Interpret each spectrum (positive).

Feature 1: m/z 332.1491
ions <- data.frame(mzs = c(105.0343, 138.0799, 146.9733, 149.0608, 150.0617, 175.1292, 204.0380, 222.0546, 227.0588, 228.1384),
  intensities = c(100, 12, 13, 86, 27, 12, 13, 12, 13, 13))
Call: Composition C18H22NO5+; not identified further. RT 4.6 min.
Peak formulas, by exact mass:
  228.1384 = C15H18NO+ loss of C3H4O4
  149.0608 = C9H9O2+ loss of C9H13NO3
  105.0343 = C7H5O+
Structure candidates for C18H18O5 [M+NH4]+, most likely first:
  Diethylene glycol dibenzoate, O=C(OCCOCCOC(=O)c1ccccc1)c1ccccc1 (30%)
  none of these (70%)

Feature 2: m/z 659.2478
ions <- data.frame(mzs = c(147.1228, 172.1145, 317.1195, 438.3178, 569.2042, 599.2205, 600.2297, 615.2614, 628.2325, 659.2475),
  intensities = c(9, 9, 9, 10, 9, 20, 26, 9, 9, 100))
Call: Ion C30H41BrFN8O3+; neutral C30H40BrFN8O3, RDBE 14; structure open. RT 7.9 min.
Peak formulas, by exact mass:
  659.2475 = C30H41BrFN8O3+ (precursor)
  615.2614 = C29H41BrFN8O+ loss of CO2
  172.1145 = C9H15FNO+

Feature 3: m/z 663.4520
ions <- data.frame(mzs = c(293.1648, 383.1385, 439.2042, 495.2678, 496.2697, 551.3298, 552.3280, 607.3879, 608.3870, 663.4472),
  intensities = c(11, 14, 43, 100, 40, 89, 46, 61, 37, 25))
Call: Level 3: C42H63O4P | [M+H]+ | Tris(2,4-di-tert-butylphenyl)phosphate or isomer | CC(C)(C)c1ccc(OP(=O)(Oc2ccc(C(C)(C)C)cc2C(C)(C)C)Oc2ccc(C(C)(C)C)cc2C(C)(C)C)c(C(C)(C)C)c1. RT 11.1 min.
Peak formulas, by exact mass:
  663.4472 = C42H64O4P+ (precursor)
  607.3879 = C38H56O4P+ loss of C4H8
  551.3298 = C34H48O4P+ loss of C8H16
  495.2678 = C30H40O4P+ loss of C12H24
  439.2042 = C26H32O4P+
  383.1385 = C22H24O4P+

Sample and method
Organism or sample type: Porites
Acquired on: maXis
Study design: Coral (Porites) samples were collected to allow 3D visualization of the coral metabolome.
Material: coral tissue
Study: 3D Coral Metabolomics
Keywords: coral
